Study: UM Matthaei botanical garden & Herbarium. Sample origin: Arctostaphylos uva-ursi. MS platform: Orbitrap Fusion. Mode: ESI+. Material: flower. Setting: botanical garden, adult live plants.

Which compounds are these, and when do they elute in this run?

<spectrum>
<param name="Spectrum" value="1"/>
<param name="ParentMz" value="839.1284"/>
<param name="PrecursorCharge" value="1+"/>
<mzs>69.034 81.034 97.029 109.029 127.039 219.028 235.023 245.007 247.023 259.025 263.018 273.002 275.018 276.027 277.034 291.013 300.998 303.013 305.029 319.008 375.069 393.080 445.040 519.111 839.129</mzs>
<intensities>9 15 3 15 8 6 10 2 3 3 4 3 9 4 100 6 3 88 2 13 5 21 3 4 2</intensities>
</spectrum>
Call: The ion is C38H31O22+. Class: Tannins. Estimated probability 0.98. Retention 311 s.
Peak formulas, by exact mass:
839.129: C38H31O22+ (precursor)
519.111: C24H23O13+
393.080: C18H17O10+
291.013: C13H7O8+
277.034: C13H9O7+
275.018: C13H7O7+
235.023: C11H7O6+
219.028: C11H7O5+
127.039: C6H7O3+
109.029: C6H5O2+
81.034: C5H5O+
69.034: C4H5O+

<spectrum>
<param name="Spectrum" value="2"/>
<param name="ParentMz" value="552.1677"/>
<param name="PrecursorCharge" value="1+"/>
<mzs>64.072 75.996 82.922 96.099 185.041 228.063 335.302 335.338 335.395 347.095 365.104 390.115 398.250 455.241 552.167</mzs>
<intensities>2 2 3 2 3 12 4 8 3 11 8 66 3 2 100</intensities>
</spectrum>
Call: Likely formula C23H31NO13 ([M+Na]+, ion C23H31NNaO13+). Estimated probability 0.95. Retention 244 s.
Peak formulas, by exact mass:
552.167: C23H31NNaO13+ (precursor)
390.115: C17H21NNaO8+ (C6H10O5 lost)
347.095: C12H20NaO10+
228.063: C11H11NNaO3+

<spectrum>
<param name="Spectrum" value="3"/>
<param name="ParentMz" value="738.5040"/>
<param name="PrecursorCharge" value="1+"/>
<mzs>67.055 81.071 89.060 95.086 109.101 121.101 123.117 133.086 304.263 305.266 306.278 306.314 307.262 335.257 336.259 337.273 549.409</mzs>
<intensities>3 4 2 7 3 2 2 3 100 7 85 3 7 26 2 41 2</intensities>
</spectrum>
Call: Likely formula C41H72NO8P ([M+H]+, ion C41H73NO8P+). Class: Glycerophospholipids. Estimated probability 0.98. Retention 442 s.
Peak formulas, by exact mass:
337.273: C21H37O3+
335.257: C21H35O3+
307.262: C20H35O2+
306.278: C20H36NO+
304.263: C20H34NO+
95.086: C7H11+
81.071: C6H9+
Structure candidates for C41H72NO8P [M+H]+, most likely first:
CCC=CCC=CCC=CCCCCCCCC(=O)OCC(O)COP(=O)(O)OCCNC(=O)CCCCCCCC=CCC=CCCCCC (0.30)
something else (0.70)

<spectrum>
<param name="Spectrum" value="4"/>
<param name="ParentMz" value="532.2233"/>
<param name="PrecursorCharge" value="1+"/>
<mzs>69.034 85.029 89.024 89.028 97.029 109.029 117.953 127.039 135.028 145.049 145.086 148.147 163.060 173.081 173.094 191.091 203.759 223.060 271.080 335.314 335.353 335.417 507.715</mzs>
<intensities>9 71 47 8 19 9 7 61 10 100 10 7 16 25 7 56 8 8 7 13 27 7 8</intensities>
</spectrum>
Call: Likely formula C20H34O15 ([M+NH4]+, ion C20H38NO15+). Estimated probability 0.97. Retention 251 s.
Peak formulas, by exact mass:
223.060: C11H11O5+
191.091: C8H15O5+
173.081: C8H13O4+
163.060: C6H11O5+
145.086: C7H13O3+
145.049: C6H9O4+
135.028: C4H7O5+
127.039: C6H7O3+
109.029: C6H5O2+
97.029: C5H5O2+
89.024: C3H5O3+
85.029: C4H5O2+
69.034: C4H5O+

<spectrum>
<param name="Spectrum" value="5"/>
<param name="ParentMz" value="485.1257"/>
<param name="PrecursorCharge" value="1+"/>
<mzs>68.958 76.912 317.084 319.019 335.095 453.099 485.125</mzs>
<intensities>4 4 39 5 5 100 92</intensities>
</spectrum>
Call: Likely formula C19H26O13 ([M+Na]+, ion C19H26NaO13+). Estimated probability 0.96. Retention 240 s.
Peak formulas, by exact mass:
485.125: C19H26NaO13+ (precursor)
453.099: C18H22NaO12+ (CH4O lost)
335.095: C11H20NaO10+ (C8H6O3 lost)
317.084: C11H18NaO9+ (C8H8O4 lost)

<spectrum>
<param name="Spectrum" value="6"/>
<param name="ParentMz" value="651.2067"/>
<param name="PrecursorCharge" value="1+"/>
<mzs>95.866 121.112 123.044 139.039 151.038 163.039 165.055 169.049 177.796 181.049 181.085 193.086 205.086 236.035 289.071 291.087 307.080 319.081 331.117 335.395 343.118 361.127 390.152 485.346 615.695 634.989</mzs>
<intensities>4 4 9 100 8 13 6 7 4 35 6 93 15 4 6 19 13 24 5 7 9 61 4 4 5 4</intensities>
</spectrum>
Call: Likely formula C34H34O13 ([M+H]+, ion C34H35O13+). Class: Flavonoids. Estimated probability 0.99. Retention 316 s.
Peak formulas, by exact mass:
361.127: C19H21O7+
343.118: C19H19O6+
331.117: C18H19O6+
319.081: C16H15O7+
291.087: C15H15O6+
289.071: C15H13O6+
205.086: C12H13O3+
193.086: C11H13O3+
181.085: C10H13O3+
181.049: C9H9O4+
169.049: C8H9O4+
165.055: C9H9O3+
163.039: C9H7O3+
151.038: C8H7O3+
139.039: C7H7O3+
123.044: C7H7O2+

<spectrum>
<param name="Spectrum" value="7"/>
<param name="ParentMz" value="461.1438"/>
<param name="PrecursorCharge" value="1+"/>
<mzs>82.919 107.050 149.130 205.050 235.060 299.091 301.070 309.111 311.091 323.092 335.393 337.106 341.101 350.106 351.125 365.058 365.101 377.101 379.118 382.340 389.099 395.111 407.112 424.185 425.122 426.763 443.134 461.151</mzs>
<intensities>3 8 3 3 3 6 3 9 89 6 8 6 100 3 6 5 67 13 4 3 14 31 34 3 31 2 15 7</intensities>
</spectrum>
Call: Likely formula C23H24O10 ([M+H]+, ion C23H25O10+). Estimated probability 0.98. Retention 286 s.
Peak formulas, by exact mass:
443.134: C23H23O9+ (H2O lost)
425.122: C23H21O8+ (2 H2O lost)
407.112: C23H19O7+ (3 H2O lost)
395.111: C22H19O7+ (CH6O3 lost)
377.101: C22H17O6+ (CH8O4 lost)
365.101: C21H17O6+ (C2H8O4 lost)
341.101: C19H17O6+ (C4H8O4 lost)
337.106: C20H17O5+ (C3H8O5 lost)
323.092: C19H15O5+ (C4H10O5 lost)
311.091: C18H15O5+ (C5H10O5 lost)
299.091: C17H15O5+ (C6H10O5 lost)
107.050: C7H7O+

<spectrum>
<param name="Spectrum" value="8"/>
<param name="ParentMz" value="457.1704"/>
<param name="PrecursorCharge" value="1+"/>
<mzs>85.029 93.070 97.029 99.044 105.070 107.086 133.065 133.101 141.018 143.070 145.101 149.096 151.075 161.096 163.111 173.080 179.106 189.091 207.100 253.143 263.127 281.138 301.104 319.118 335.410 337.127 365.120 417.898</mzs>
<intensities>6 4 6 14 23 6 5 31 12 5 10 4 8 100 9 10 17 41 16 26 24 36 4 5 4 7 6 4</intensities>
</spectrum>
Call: The ion is C21H29O11+. Estimated probability 0.96. Retention 296 s.
Peak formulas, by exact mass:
337.127: C17H21O7+ (C4H8O4 lost)
319.118: C17H19O6+ (C4H10O5 lost)
281.138: C15H21O5+ (C6H8O6 lost)
263.127: C15H19O4+ (C6H10O7 lost)
253.143: C14H21O4+
189.091: C12H13O2+
173.080: C8H13O4+
163.111: C11H15O+
161.096: C11H13O+
151.075: C9H11O2+
149.096: C10H13O+
145.101: C11H13+
143.070: C7H11O3+
141.018: C6H5O4+
133.101: C10H13+
133.065: C9H9O+
107.086: C8H11+
105.070: C8H9+
99.044: C5H7O2+
97.029: C5H5O2+
93.070: C7H9+
85.029: C4H5O2+

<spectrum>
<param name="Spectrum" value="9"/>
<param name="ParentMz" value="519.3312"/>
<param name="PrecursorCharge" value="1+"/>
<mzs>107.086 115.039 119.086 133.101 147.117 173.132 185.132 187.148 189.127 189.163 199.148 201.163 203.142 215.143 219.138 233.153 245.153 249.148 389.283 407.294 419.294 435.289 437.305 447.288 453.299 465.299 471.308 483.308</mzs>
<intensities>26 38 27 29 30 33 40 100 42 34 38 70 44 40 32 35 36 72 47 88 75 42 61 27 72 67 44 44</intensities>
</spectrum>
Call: Likely formula C30H46O7 ([M+H]+, ion C30H47O7+). Estimated probability 0.97. Retention 298 s.
Peak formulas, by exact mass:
471.308: C29H43O5+ (CH4O2 lost)
465.299: C30H41O4+ (3 H2O lost)
453.299: C29H41O4+ (CH6O3 lost)
447.288: C30H39O3+ (H8O4 lost)
437.305: C29H41O3+ (CH6O4 lost)
435.289: C29H39O3+ (CH8O4 lost)
419.294: C29H39O2+ (CH8O5 lost)
407.294: C28H39O2+ (C2H8O5 lost)
389.283: C28H37O+ (C2H10O6 lost)
249.148: C15H21O3+
245.153: C16H21O2+
233.153: C15H21O2+
219.138: C14H19O2+
215.143: C15H19O+
203.142: C14H19O+
201.163: C15H21+
199.148: C15H19+
189.163: C14H21+
189.127: C13H17O+
187.148: C14H19+
185.132: C14H17+
173.132: C13H17+
147.117: C11H15+
133.101: C10H13+
119.086: C9H11+
115.039: C5H7O3+
107.086: C8H11+

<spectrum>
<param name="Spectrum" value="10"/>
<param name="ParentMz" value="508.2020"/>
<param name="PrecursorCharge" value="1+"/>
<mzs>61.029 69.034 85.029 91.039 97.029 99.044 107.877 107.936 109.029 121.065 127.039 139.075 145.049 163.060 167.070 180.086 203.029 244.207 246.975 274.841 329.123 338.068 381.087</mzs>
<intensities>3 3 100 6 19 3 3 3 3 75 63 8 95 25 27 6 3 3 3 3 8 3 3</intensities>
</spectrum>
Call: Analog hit: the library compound | C=CCc1ccc(OC2OC(COC3OC(CO)C(O)C(O)C3O)C(O)C(O)C2O)c(O)c1 | [M+NH4]+ | delta +15.9949 | +O. Formula C21H30O13, [M+NH4]+. Treat the relationship as a lead only. Retention 228 s.
Peak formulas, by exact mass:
180.086: C6H14NO5+
167.070: C9H11O3+
163.060: C6H11O5+
145.049: C6H9O4+
127.039: C6H7O3+
121.065: C8H9O+
109.029: C6H5O2+
99.044: C5H7O2+
97.029: C5H5O2+
91.039: C3H7O3+
85.029: C4H5O2+
69.034: C4H5O+
61.029: C2H5O2+

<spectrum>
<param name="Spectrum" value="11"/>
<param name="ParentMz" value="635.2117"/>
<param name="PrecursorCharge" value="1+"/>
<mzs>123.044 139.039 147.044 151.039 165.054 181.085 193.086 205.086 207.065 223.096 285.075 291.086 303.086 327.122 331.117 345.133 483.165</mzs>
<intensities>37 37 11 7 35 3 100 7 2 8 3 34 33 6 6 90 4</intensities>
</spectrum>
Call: Likely formula C34H34O12 ([M+H]+, ion C34H35O12+). Class: Flavonoids. Estimated probability 0.99. Retention 333 s.
Peak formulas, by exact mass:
483.165: C26H27O9+ (C8H8O3 lost)
345.133: C19H21O6+
331.117: C18H19O6+
327.122: C19H19O5+
303.086: C16H15O6+
291.086: C15H15O6+
223.096: C12H15O4+
205.086: C12H13O3+
193.086: C11H13O3+
165.054: C9H9O3+
151.039: C8H7O3+
147.044: C9H7O2+
139.039: C7H7O3+
123.044: C7H7O2+

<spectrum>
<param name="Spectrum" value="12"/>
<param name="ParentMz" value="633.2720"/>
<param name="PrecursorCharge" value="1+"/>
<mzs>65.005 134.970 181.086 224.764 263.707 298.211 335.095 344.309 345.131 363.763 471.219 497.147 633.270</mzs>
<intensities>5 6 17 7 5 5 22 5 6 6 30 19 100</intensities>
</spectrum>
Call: Likely formula C27H46O15 ([M+Na]+, ion C27H46NaO15+). Estimated probability 0.93. Retention 290 s.
Peak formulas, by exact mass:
633.270: C27H46NaO15+ (precursor)
497.147: C17H30NaO15+ (C10H16 lost)
471.219: C21H36NaO10+ (C6H10O5 lost)
335.095: C11H20NaO10+
181.086: C10H13O3+
134.970: C4NaO4+

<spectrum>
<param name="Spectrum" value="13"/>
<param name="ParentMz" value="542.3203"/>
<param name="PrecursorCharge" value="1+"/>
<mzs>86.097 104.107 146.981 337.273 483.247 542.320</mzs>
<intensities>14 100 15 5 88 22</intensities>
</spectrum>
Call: Likely formula C26H50NO7P ([M+Na]+, ion C26H50NNaO7P+). Class: Glycerophospholipids. Estimated probability 0.99. Retention 473 s.
Peak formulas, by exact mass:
542.320: C26H50NNaO7P+ (precursor)
483.247: C23H41NaO7P+ (C3H9N lost)
146.981: C2H5NaO4P+
104.107: C5H14NO+
86.097: C5H12N+

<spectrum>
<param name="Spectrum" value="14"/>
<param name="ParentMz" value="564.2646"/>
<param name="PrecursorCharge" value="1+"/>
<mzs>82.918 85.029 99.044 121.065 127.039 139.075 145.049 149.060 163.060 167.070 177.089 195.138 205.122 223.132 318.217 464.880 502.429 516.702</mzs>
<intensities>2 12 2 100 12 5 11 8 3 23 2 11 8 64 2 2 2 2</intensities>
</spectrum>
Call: Likely formula C25H38O13 ([M+NH4]+, ion C25H42NO13+). Class: Organooxygen compounds. Estimated probability 0.96. Retention 326 s.
Peak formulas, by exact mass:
223.132: C13H19O3+
205.122: C13H17O2+
195.138: C12H19O2+
167.070: C9H11O3+
149.060: C9H9O2+
145.049: C6H9O4+
139.075: C8H11O2+
127.039: C6H7O3+
121.065: C8H9O+
85.029: C4H5O2+

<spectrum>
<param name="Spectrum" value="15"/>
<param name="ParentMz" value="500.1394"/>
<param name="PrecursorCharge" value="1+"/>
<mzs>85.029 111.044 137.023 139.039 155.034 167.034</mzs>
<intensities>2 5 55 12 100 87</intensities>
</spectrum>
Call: Likely formula C21H22O13 ([M+NH4]+, ion C21H26NO13+). Estimated probability 0.99. Retention 237 s.
Peak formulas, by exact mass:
167.034: C8H7O4+
155.034: C7H7O4+
139.039: C7H7O3+
137.023: C7H5O3+
111.044: C6H7O2+
Structure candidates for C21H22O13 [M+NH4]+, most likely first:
O=C(O)Cc1c(O)cc(OC2OC(CO)C(O)C(O)C2O)cc1OC(=O)c1ccc(O)c(O)c1 (0.15)
O=C(O)Cc1c(O)cc(O)cc1OC1OC(COC(=O)c2ccc(O)c(O)c2)C(O)C(O)C1O (in silico) (0.04)
something else (0.81)

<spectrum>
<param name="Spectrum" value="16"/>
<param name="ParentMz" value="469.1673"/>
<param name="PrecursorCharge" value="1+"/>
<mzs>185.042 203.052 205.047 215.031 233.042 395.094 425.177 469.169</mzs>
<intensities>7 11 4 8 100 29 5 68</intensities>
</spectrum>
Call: Likely formula C20H30O11 ([M+Na]+, ion C20H30NaO11+). Class: Prenol lipids. Estimated probability 0.99. Retention 238 s.
Peak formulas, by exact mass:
469.169: C20H30NaO11+ (precursor)
425.177: C19H30NaO9+ (CO2 lost)
395.094: C16H20NaO10+ (C4H10O lost)
233.042: C10H10NaO5+
215.031: C10H8NaO4+
203.052: C6H12NaO6+
185.042: C6H10NaO5+
Structure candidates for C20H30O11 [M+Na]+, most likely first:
CCCCOC1C=C(CO)C2C(OC3OC(CO)C(O)C(O)C3O)OC=C(C(=O)O)C12 (0.16)
something else (0.84)

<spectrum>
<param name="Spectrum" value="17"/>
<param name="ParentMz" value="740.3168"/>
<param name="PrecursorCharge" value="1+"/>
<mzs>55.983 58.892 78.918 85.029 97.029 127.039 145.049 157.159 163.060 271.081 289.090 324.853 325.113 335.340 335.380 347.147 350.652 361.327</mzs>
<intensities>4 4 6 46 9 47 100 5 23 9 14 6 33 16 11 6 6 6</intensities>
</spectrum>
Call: Likely formula C28H50O21 ([M+NH4]+, ion C28H54NO21+). Class: Organooxygen compounds. Estimated probability 0.96. Retention 213 s.
Peak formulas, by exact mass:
325.113: C12H21O10+
271.081: C12H15O7+
163.060: C6H11O5+
157.159: C10H21O+
145.049: C6H9O4+
127.039: C6H7O3+
97.029: C5H5O2+
85.029: C4H5O2+
Structure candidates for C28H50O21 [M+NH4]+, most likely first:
CCCCOC1OC(CO)C(OC2OC(CO)C(OC3OC(CO)C(OC4OC(CO)C(O)C(O)C4O)C(O)C3O)C(O)C2O)C(O)C1O (0.05)
CCOC1C(CO)OC(OC2C(COC3OC(CO)C(OC4OC(CO)C(OCC)C(O)C4O)C(O)C3O)OC(O)C(O)C2O)C(O)C1O (0.04)
CCCCOC1OC(COC2OC(CO)C(O)C(O)C2O)C(OC2OC(CO)C(O)C(O)C2O)C(OC2OC(CO)C(O)C(O)C2O)C1O (0.03)
something else (0.88)

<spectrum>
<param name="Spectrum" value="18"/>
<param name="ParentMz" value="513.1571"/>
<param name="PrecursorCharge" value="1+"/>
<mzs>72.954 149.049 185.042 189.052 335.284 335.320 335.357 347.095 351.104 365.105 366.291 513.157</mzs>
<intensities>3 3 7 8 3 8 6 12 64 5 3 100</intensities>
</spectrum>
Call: Likely formula C21H30O13 ([M+Na]+, ion C21H30NaO13+). Estimated probability 0.97. Retention 227 s.
Peak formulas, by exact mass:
513.157: C21H30NaO13+ (precursor)
365.105: C12H22NaO11+ (C9H8O2 lost)
351.104: C15H20NaO8+ (C6H10O5 lost)
347.095: C12H20NaO10+ (C9H10O3 lost)
189.052: C9H10NaO3+
185.042: C6H10NaO5+

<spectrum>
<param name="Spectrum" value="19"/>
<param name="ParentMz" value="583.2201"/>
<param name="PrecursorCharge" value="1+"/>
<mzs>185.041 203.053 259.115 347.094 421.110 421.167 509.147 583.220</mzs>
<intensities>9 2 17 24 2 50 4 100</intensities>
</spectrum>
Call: Likely formula C22H40O16 ([M+Na]+, ion C22H40NaO16+). Class: Organooxygen compounds. Estimated probability 0.99. Retention 236 s.
Peak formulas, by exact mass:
583.220: C22H40NaO16+ (precursor)
509.147: C18H30NaO15+ (C4H10O lost)
421.167: C16H30NaO11+ (C6H10O5 lost)
347.094: C12H20NaO10+
259.115: C10H20NaO6+
185.041: C6H10NaO5+
Structure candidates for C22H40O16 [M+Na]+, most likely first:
CCCCOC1OC(CO)C(O)C(O)C1OC1OC(CO)C(O)C(O)C1OC1OC(CO)C(O)C(O)C1O (in silico) (0.07)
CCCCOC1OC(CO)C(OC2OC(CO)C(OC3OC(CO)C(O)C(O)C3O)C(O)C2O)C(O)C1O (0.04)
something else (0.89)

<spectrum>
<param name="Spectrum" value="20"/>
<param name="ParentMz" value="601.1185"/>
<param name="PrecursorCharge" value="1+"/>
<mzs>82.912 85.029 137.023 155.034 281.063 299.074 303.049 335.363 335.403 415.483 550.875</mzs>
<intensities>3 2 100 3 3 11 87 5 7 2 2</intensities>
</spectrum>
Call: The ion is C28H25O15+. Class: Flavonoids. Estimated probability 0.96. Retention 283 s.
Peak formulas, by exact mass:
303.049: C15H11O7+
137.023: C7H5O3+
Structure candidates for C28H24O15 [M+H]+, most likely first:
O=C(OCC1OC(Oc2cc3oc(-c4ccc(O)c(O)c4)cc(=O)c3c(O)c2O)C(O)C(O)C1O)c1ccc(O)c(O)c1 (0.22)
something else (0.78)

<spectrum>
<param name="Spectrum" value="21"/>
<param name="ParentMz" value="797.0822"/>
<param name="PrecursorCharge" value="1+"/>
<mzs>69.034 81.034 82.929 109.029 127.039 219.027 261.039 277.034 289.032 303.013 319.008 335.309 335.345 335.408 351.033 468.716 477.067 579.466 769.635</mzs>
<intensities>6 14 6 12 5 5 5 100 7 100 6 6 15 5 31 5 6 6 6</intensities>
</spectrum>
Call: The ion is C35H25O22+. Class: Tannins. Estimated probability 0.96. Retention 258 s.
Peak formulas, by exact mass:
477.067: C21H17O13+
351.033: C15H11O10+
277.034: C13H9O7+
261.039: C13H9O6+
127.039: C6H7O3+
109.029: C6H5O2+
81.034: C5H5O+
69.034: C4H5O+

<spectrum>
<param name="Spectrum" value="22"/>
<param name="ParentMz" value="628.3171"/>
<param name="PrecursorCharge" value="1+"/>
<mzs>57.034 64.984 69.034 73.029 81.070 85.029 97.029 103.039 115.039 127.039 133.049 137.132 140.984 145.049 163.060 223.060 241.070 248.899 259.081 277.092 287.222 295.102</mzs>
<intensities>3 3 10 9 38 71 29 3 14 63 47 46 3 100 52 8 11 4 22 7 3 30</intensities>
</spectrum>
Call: Likely formula C27H46O15 ([M+NH4]+, ion C27H50NO15+). Estimated probability 1.00. Retention 284 s.
Peak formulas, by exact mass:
295.102: C11H19O9+
277.092: C11H17O8+
259.081: C11H15O7+
241.070: C11H13O6+
223.060: C11H11O5+
163.060: C6H11O5+
145.049: C6H9O4+
137.132: C10H17+
133.049: C5H9O4+
127.039: C6H7O3+
115.039: C5H7O3+
97.029: C5H5O2+
85.029: C4H5O2+
81.070: C6H9+
73.029: C3H5O2+
69.034: C4H5O+
